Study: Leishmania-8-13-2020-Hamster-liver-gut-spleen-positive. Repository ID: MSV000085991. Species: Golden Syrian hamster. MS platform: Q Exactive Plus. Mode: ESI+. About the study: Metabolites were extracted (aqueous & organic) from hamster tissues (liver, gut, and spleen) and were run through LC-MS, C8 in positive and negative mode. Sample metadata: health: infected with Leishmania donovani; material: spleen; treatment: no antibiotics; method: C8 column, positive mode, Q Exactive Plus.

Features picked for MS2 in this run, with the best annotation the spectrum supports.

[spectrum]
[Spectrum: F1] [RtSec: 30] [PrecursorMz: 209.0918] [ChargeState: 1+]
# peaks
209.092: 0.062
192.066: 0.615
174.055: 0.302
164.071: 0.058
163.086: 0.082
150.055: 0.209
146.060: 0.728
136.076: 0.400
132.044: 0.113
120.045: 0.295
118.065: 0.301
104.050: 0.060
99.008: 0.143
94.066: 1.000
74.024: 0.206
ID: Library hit: Kynurenine; C10H12N2O3; [M+H]+; Nc1ccccc1C(=O)CC(N)C(=O)O. Isomers are not excluded. Class: Organic oxygen compounds > Organooxygen compounds.
Assigned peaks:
  m/z 74.024 C2H4NO2+
  m/z 94.066 C6H8N+ (piece *c1ccccc1N)
  m/z 99.008 C4H3O3+
  m/z 104.050 C7H6N+
  m/z 118.065 C8H8N+
  m/z 120.045 C7H6NO+ (piece *C(=O)c1ccccc1N)
  m/z 132.044 C8H6NO+
  m/z 136.076 C8H10NO+ (piece *CC(=O)c1ccccc1N)
  m/z 146.060 C9H8NO+
  m/z 150.055 C8H8NO2+
  m/z 163.086 C9H11N2O+
  m/z 164.071 C9H10NO2+
  m/z 174.055 C10H8NO2+
  m/z 192.066 C10H10NO3+
  m/z 209.092 C10H13N2O3+ (precursor)

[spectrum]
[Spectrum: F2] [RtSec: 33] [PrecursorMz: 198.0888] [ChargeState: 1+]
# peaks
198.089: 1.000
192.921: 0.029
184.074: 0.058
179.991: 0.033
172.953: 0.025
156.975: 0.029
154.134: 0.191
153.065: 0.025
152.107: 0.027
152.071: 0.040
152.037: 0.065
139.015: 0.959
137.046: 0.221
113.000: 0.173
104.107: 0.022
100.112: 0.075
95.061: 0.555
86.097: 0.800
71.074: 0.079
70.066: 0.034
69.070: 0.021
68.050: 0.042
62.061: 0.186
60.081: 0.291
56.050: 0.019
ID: Ion formula C6H17NO4P+; adduct and structure open. (p = 0.91).
Ranked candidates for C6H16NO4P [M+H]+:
  2-[hydroxy(methoxy)phosphoryl]oxyethyl-trimethylazanium, COP(=O)([O-])OCC[N+](C)(C)C, p=0.17
  other, p=0.83
Assigned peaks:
  m/z 60.081 C3H10N+
  m/z 62.061 C2H8NO+
  m/z 68.050 C4H6N+
  m/z 86.097 C5H12N+
  m/z 100.112 C6H14N+
  m/z 113.000 CH6O4P+
  m/z 139.015 C3H8O4P+
  m/z 184.074 C5H15NO4P+
  m/z 198.089 C6H17NO4P+ (precursor)

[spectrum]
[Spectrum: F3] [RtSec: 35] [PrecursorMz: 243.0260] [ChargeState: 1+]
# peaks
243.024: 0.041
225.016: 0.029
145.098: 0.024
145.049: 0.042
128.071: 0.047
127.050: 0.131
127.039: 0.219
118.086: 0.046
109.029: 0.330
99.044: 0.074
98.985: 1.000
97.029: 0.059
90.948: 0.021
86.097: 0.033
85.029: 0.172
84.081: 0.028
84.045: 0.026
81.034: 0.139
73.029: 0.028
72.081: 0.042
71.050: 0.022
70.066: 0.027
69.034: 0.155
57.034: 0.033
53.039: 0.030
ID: Ion formula C6H12O8P+; adduct and structure open. Class: Organooxygen compounds. (p = 1.00).
Assigned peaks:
  m/z 69.034 C4H5O+
  m/z 81.034 C5H5O+
  m/z 85.029 C4H5O2+
  m/z 97.029 C5H5O2+
  m/z 98.985 H4O4P+
  m/z 99.044 C5H7O2+
  m/z 109.029 C6H5O2+
  m/z 127.039 C6H7O3+
  m/z 145.049 C6H9O4+

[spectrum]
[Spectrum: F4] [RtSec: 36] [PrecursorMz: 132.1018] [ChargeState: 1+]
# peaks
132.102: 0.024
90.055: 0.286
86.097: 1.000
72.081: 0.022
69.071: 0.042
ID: Ion formula C6H14NO2+; adduct and structure open. Class: Carboxylic acids and derivatives. May be an in-source fragment. (p = 1.00).
Assigned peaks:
  m/z 69.071 C5H9+
  m/z 86.097 C5H12N+
  m/z 90.055 C3H8NO2+
  m/z 132.102 C6H14NO2+ (precursor)

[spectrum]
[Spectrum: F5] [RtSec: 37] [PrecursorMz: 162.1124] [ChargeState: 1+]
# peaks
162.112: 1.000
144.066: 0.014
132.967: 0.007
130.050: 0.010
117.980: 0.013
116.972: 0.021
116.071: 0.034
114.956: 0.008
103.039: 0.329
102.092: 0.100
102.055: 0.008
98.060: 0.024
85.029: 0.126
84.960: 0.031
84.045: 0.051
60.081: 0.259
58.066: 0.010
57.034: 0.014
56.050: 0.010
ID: Ion formula C7H16NO3+; adduct and structure open. Class: Organonitrogen compounds. (p = 1.00).
Assigned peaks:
  m/z 57.034 C3H5O+
  m/z 60.081 C3H10N+
  m/z 84.045 C4H6NO+
  m/z 85.029 C4H5O2+
  m/z 98.060 C5H8NO+
  m/z 102.092 C5H12NO+
  m/z 103.039 C4H7O3+
  m/z 116.071 C5H10NO2+
  m/z 162.112 C7H16NO3+ (precursor)

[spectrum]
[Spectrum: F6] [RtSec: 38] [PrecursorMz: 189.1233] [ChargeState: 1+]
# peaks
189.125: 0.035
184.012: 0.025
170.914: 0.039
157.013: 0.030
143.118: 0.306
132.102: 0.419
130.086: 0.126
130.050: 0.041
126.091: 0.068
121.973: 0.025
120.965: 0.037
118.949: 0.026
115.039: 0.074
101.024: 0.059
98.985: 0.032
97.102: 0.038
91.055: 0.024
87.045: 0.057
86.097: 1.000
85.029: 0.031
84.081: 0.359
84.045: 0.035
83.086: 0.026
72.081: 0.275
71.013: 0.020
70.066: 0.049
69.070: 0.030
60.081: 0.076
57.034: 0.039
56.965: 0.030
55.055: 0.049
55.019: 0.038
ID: Tentative: Gly-Ile (C8H16N2O3, [M+H]+), CC(CC)C(NC(=O)CN)C(=O)O, or a close isomer. Compound class: Organic acids and derivatives / Carboxylic acids and derivatives.
Assigned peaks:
  m/z 55.055 C4H7+
  m/z 69.070 C5H9+
  m/z 70.066 C4H8N+
  m/z 72.081 C4H10N+
  m/z 84.045 C4H6NO+
  m/z 84.081 C5H10N+
  m/z 86.097 C5H12N+
  m/z 126.091 C7H12NO+
  m/z 130.050 C5H8NO3+
  m/z 130.086 C6H12NO2+
  m/z 132.102 C6H14NO2+
  m/z 143.118 C7H15N2O+
  m/z 189.125 C8H17N2O3+ (precursor)

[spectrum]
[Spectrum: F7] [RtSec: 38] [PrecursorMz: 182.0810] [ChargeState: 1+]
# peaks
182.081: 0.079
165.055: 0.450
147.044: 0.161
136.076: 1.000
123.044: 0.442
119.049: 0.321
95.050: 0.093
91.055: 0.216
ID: Ion formula C9H12NO3+; adduct and structure open. Class: Carboxylic acids and derivatives. (p = 1.00).
Assigned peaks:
  m/z 91.055 C7H7+
  m/z 95.050 C6H7O+
  m/z 119.049 C8H7O+
  m/z 123.044 C7H7O2+
  m/z 136.076 C8H10NO+
  m/z 147.044 C9H7O2+
  m/z 165.055 C9H9O3+
  m/z 182.081 C9H12NO3+ (precursor)

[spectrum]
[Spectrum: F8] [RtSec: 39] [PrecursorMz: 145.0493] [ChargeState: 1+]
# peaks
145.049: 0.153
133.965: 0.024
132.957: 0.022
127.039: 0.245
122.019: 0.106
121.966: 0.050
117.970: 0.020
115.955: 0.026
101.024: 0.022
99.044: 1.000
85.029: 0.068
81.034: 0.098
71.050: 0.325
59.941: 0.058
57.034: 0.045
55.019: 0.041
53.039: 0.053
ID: Ion formula C6H9O4+; adduct and structure open. (p = 1.00).
Assigned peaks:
  m/z 53.039 C4H5+
  m/z 55.019 C3H3O+
  m/z 57.034 C3H5O+
  m/z 71.050 C4H7O+
  m/z 81.034 C5H5O+
  m/z 85.029 C4H5O2+
  m/z 99.044 C5H7O2+
  m/z 127.039 C6H7O3+
  m/z 145.049 C6H9O4+ (precursor)

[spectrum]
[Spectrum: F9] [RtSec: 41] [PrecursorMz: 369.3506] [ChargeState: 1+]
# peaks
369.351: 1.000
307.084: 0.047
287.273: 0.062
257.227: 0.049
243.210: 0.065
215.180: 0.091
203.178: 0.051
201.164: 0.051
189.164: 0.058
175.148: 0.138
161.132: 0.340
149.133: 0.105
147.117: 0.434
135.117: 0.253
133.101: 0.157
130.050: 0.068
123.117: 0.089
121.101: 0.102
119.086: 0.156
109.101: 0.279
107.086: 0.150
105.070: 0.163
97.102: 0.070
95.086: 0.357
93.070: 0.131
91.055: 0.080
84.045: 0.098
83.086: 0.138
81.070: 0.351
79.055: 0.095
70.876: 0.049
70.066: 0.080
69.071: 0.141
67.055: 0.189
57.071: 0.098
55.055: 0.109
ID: The ion is best explained as C27H45+.
Assigned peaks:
  m/z 55.055 C4H7+
  m/z 57.071 C4H9+
  m/z 67.055 C5H7+
  m/z 69.071 C5H9+
  m/z 79.055 C6H7+
  m/z 81.070 C6H9+
  m/z 83.086 C6H11+
  m/z 91.055 C7H7+
  m/z 93.070 C7H9+
  m/z 95.086 C7H11+
  m/z 97.102 C7H13+
  m/z 105.070 C8H9+
  m/z 107.086 C8H11+
  m/z 109.101 C8H13+
  m/z 119.086 C9H11+
  m/z 121.101 C9H13+
  m/z 123.117 C9H15+
  m/z 133.101 C10H13+
  m/z 135.117 C10H15+
  m/z 147.117 C11H15+
  m/z 149.133 C11H17+
  m/z 161.132 C12H17+
  m/z 175.148 C13H19+
  m/z 189.164 C14H21+
  m/z 201.164 C15H21+
  m/z 215.180 C16H23+
  m/z 257.227 C19H29+
  m/z 287.273 C21H35+
  m/z 369.351 C27H45+ (precursor)

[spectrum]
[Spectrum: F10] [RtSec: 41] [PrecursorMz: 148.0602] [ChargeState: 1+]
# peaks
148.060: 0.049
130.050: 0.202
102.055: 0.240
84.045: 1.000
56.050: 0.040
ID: glutamic acid, C5H9NO4, [M+H]+, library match (level 2). SMILES NC(CCC(=O)O)C(=O)O. Class: Carboxylic acids and derivatives.
Assigned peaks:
  m/z 56.050 C3H6N+
  m/z 84.045 C4H6NO+
  m/z 102.055 C4H8NO2+
  m/z 130.050 C5H8NO3+
  m/z 148.060 C5H10NO4+ (precursor)

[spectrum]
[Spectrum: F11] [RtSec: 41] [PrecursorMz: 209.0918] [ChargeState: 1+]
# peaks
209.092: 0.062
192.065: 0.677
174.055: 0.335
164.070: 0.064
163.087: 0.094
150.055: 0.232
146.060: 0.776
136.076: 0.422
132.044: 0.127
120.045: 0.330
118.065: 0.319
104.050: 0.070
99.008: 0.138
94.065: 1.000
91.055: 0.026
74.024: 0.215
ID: Neutral formula C10H12N2O3 ([M+H]+); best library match Kynurenine, SMILES Nc1ccccc1C(=O)CC(N)C(=O)O. (Organic oxygen compounds > Organooxygen compounds).
Assigned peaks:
  m/z 74.024 C2H4NO2+
  m/z 94.065 C6H8N+ (piece *c1ccccc1N)
  m/z 99.008 C4H3O3+
  m/z 104.050 C7H6N+
  m/z 118.065 C8H8N+
  m/z 120.045 C7H6NO+ (piece *C(=O)c1ccccc1N)
  m/z 132.044 C8H6NO+
  m/z 136.076 C8H10NO+ (piece *CC(=O)c1ccccc1N)
  m/z 146.060 C9H8NO+
  m/z 150.055 C8H8NO2+
  m/z 163.087 C9H11N2O+
  m/z 164.070 C9H10NO2+
  m/z 174.055 C10H8NO2+
  m/z 192.065 C10H10NO3+
  m/z 209.092 C10H13N2O3+ (precursor)

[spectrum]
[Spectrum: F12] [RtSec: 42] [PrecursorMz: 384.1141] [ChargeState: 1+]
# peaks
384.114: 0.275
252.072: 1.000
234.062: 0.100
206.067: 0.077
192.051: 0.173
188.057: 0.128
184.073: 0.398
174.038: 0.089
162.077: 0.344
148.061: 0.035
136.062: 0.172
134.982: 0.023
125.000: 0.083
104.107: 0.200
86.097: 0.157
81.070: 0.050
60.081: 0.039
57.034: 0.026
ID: Tentative: S-N6-succinyladenosine (C14H17N5O8, [M+H]+), O=C(O)CC(Nc1ncnc2c1ncn2C1OC(CO)C(O)C1O)C(=O)O, or a close isomer. (Purine nucleosides).
Assigned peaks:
  m/z 57.034 C3H5O+
  m/z 384.114 C14H18N5O8+ (precursor)

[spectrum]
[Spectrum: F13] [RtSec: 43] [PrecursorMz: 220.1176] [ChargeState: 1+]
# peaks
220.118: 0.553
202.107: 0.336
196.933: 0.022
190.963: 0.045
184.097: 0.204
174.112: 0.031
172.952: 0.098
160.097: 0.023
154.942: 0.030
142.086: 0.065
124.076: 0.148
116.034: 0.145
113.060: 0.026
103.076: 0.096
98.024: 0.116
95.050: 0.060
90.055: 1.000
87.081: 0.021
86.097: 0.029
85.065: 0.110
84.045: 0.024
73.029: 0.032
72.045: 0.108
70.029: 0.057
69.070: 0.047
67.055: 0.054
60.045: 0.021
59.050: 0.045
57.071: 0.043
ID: C9H17NO5, seen as [M+H]+. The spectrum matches pantothenic acid, O=C(NCCC(=O)O)C(O)C(C)(C)CO (MSI level 2). Class: Organic oxygen compounds > Organooxygen compounds.
Assigned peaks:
  m/z 57.071 C4H9+
  m/z 59.050 C3H7O+
  m/z 67.055 C5H7+
  m/z 69.070 C5H9+
  m/z 70.029 C3H4NO+
  m/z 72.045 C3H6NO+
  m/z 73.029 C3H5O2+
  m/z 85.065 C5H9O+
  m/z 86.097 C5H12N+
  m/z 87.081 C5H11O+
  m/z 90.055 C3H8NO2+
  m/z 95.050 C6H7O+
  m/z 98.024 C4H4NO2+
  m/z 103.076 C5H11O2+ (piece *C(O)C(C)(C)CO)
  m/z 113.060 C6H9O2+
  m/z 116.034 C4H6NO3+ (piece *C(=O)NCCC(=O)O)
  m/z 124.076 C7H10NO+
  m/z 142.086 C7H12NO2+
  m/z 160.097 C7H14NO3+ (piece *CNC(=O)C(O)C(C)(C)CO)
  m/z 174.112 C8H16NO3+
  m/z 184.097 C9H14NO3+
  m/z 202.107 C9H16NO4+
  m/z 220.118 C9H18NO5+ (precursor)

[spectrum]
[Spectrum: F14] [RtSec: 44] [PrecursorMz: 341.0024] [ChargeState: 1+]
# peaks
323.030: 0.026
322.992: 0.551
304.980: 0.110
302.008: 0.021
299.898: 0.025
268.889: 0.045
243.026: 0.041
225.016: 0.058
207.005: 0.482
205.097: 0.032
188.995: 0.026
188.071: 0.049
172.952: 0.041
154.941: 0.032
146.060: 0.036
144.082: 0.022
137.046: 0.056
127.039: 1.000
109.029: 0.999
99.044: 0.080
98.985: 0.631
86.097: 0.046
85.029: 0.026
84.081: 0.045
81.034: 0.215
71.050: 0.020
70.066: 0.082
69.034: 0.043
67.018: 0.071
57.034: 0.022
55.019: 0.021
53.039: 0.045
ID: C6H15O12P2+; most likely C6H14O12P2 as [M+H]+. No structure assigned. Class: Organooxygen compounds. (p = 0.98).
Ranked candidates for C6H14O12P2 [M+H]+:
  1,6-di-O-phosphono-fructose, O=C(COP(=O)(O)O)C(O)C(O)C(O)COP(=O)(O)O, p=0.16
  Fosfructose, O=P(O)(O)OCC1OC(O)(COP(=O)(O)O)C(O)C1O, p=0.14
  1D-Myo-inositol 1,3-bisphosphate, O=P(O)(O)OC1C(O)C(O)C(O)C(OP(=O)(O)O)C1O, p=0.09
  Glucose-1,6-diphosphate, O=P(O)(O)OCC1OC(OP(=O)(O)O)C(O)C(O)C1O, p=0.07
  O=P(O)(O)OCC1OC(O)C(OP(=O)(O)O)C(O)C1O (in silico), p=0.04
  other, p=0.50
Assigned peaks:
  m/z 53.039 C4H5+
  m/z 67.018 C4H3O+
  m/z 69.034 C4H5O+
  m/z 81.034 C5H5O+
  m/z 98.985 H4O4P+
  m/z 99.044 C5H7O2+
  m/z 109.029 C6H5O2+
  m/z 127.039 C6H7O3+
  m/z 243.026 C6H12O8P+
  m/z 322.992 C6H13O11P2+

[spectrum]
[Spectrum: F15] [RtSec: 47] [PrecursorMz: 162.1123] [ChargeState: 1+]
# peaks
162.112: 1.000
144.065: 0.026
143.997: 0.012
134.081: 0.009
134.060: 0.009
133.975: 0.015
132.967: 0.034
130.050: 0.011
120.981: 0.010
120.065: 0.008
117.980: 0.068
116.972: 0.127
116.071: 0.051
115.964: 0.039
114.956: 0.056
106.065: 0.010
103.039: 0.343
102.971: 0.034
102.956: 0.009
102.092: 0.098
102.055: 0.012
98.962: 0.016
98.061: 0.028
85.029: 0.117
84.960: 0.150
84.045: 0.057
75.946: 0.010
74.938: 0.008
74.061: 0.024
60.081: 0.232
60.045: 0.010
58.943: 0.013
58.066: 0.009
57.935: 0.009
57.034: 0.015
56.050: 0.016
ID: Ion formula C7H16NO3+; adduct and structure open. (p = 0.96).
Assigned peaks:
  m/z 56.050 C3H6N+
  m/z 57.034 C3H5O+
  m/z 60.081 C3H10N+
  m/z 74.061 C3H8NO+
  m/z 84.045 C4H6NO+
  m/z 85.029 C4H5O2+
  m/z 98.061 C5H8NO+
  m/z 102.092 C5H12NO+
  m/z 103.039 C4H7O3+
  m/z 116.071 C5H10NO2+
  m/z 162.112 C7H16NO3+ (precursor)

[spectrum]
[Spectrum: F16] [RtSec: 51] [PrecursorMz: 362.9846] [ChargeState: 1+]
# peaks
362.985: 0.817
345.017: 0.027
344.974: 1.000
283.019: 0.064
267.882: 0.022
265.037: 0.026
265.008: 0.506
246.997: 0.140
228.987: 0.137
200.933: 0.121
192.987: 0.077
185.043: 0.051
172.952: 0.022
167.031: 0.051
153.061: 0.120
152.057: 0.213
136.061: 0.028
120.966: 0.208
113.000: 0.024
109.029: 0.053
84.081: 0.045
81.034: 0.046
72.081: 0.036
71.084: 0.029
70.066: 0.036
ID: C6H14NaO12P2+; most likely C6H14O12P2 as [M+Na]+. No structure assigned. Class: Organooxygen compounds. (p = 0.97).
Ranked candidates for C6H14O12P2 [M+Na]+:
  1,6-di-O-phosphono-fructose, O=C(COP(=O)(O)O)C(O)C(O)C(O)COP(=O)(O)O, p=0.48
  Fosfructose, O=P(O)(O)OCC1OC(O)(COP(=O)(O)O)C(O)C1O, p=0.13
  O=C(COP(=O)(O)O)C(O)C(O)C(CO)OP(=O)(O)O, p=0.05
  O=C(CO)C(OP(=O)(O)O)C(O)C(O)COP(=O)(O)O, p=0.04
  other, p=0.30
Assigned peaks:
  m/z 81.034 C5H5O+
  m/z 109.029 C6H5O2+
  m/z 185.043 C6H10NaO5+
  m/z 192.987 C3H7NaO6P+
  m/z 200.933 H4NaO7P2+
  m/z 228.987 CH11O9P2+
  m/z 265.008 C6H11NaO8P+
  m/z 283.019 C6H13NaO9P+
  m/z 344.974 C6H12NaO11P2+
  m/z 362.985 C6H14NaO12P2+ (precursor)

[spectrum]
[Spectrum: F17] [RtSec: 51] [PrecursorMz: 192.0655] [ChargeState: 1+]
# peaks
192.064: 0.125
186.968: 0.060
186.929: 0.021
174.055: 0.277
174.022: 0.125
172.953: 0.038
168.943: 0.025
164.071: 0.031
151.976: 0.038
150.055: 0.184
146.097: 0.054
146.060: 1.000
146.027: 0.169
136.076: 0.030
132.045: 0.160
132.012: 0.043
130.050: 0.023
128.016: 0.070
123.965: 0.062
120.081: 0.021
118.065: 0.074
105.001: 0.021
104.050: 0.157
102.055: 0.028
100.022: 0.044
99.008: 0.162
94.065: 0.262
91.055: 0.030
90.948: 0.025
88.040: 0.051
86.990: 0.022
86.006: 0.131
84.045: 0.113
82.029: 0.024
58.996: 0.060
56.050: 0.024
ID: Best ion formula, uncertain: C10H10NO3+. (p = 0.71).
Assigned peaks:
  m/z 84.045 C4H6NO+
  m/z 88.040 C3H6NO2+
  m/z 94.065 C6H8N+
  m/z 99.008 C4H3O3+
  m/z 104.050 C7H6N+
  m/z 118.065 C8H8N+
  m/z 132.045 C8H6NO+
  m/z 146.060 C9H8NO+
  m/z 150.055 C8H8NO2+
  m/z 174.055 C10H8NO2+
  m/z 192.064 C10H10NO3+ (precursor)

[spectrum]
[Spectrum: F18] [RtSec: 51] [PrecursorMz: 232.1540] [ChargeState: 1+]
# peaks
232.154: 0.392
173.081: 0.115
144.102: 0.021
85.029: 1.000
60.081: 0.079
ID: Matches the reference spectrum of CAR 4:0: C11H22NO4, ion [M]+. The spectrum gives chain length, not branching or attachment site. (acylcarnitine).
Assigned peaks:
  m/z 60.081 C3H10N+
  m/z 85.029 C4H5O2+
  m/z 144.102 C7H14NO2+
  m/z 173.081 C8H13O4+
  m/z 232.154 C11H22NO4+ (precursor)
